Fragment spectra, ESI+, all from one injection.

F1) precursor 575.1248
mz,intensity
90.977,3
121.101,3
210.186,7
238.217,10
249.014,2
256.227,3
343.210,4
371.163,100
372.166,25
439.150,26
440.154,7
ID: Unassigned. RT = 695 s

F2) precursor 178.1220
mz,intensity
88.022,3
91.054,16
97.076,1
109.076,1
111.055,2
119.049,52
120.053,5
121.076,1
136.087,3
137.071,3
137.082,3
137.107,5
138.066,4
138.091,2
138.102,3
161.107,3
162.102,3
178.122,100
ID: The ion is C11H16NO+. RT = 690 s.
Annotated peaks: 178.122: C11H16NO+ (precursor); 119.049: C8H7O+; 91.054: C7H7+

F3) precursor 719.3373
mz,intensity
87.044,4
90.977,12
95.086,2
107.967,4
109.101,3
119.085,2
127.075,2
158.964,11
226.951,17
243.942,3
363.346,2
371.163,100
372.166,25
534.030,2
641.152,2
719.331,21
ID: Not annotated. RT = 688 s

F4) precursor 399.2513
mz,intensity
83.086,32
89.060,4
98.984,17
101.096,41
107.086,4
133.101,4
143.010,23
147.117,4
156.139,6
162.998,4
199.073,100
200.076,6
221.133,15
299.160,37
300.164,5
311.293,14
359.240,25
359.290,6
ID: Formula C18H39O7P, ion [M+H]+. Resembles Tri(butoxyethyl)phosphate (CCCCOCCOP(=O)(OCCOCCCC)OCCOCCCC) but not peak for peak; possibly an isomer. (Organic phosphoric acids and derivatives). RT = 685 s.
Annotated peaks: 299.160: C12H28O6P+; 199.073: C6H16O5P+; 143.010: C2H8O5P+; 101.096: C6H13O+; 98.984: H4O4P+; 83.086: C6H11+

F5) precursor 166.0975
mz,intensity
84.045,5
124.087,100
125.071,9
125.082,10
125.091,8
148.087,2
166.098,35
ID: C8H12N3O+; most likely C8H11N3O as [M+H]+. No structure assigned. RT = 693 s.
Candidates for C8H11N3O [M+H]+, with the chance of each: N-(2,5-dimethylpyrimidin-4-yl)acetamide, CC(=O)Nc1nc(C)ncc1C (in silico): 9%; CC(=O)Nc1cnc(C)nc1C (in silico): 4%; CC(=O)Nc1nc(C)cnc1C (in silico): 4%; none of these: 83%
Annotated peaks: 166.098: C8H12N3O+ (precursor); 125.071: C6H9N2O+; 124.087: C6H10N3+; 84.045: C4H6NO+

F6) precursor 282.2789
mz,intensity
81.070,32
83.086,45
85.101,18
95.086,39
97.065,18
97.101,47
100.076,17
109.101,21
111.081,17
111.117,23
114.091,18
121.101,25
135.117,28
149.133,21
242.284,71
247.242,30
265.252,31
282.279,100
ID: The ion is C18H36NO+. May be an in-source fragment. RT = 680 s.
Annotated peaks: 282.279: C18H36NO+ (precursor); 265.252: C18H33O+; 247.242: C18H31+; 149.133: C11H17+; 135.117: C10H15+; 121.101: C9H13+; 114.091: C6H12NO+; 111.117: C8H15+; 111.081: C7H11O+; 109.101: C8H13+; 100.076: C5H10NO+; 97.101: C7H13+; 97.065: C6H9O+; 95.086: C7H11+; 85.101: C6H13+; 83.086: C6H11+; 81.070: C6H9+

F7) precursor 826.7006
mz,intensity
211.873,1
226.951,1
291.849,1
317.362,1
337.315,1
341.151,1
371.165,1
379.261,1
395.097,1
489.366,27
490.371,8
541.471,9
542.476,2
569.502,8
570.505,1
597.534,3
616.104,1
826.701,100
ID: Not annotated. RT = 691 s

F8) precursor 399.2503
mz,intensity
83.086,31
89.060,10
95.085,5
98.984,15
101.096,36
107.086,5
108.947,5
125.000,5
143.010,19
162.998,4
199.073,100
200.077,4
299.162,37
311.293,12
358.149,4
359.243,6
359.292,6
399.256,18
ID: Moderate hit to Tri(butoxyethyl)phosphate, O=P(OCCOCCCC)(OCCOCCCC)OCCOCCCC; C18H39O7P as [M+H]+. The formula is firmer than the structure. Belongs to Organic acids and derivatives > Organic phosphoric acids and derivatives. RT = 691 s.
Annotated peaks: 299.162: C12H28O6P+; 199.073: C6H16O5P+; 143.010: C2H8O5P+; 125.000: C2H6O4P+; 101.096: C6H13O+; 98.984: H4O4P+; 83.086: C6H11+

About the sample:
Source given for the study: environmental samples
MS platform: Q Exactive
Preparation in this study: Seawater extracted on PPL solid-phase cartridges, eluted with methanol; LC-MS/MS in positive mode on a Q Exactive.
This injection: method: positive mode; extract: PPL solid-phase extraction; material: seawater dissolved organic matter
Study: Marine DOM Hawaii K-Bay Survey
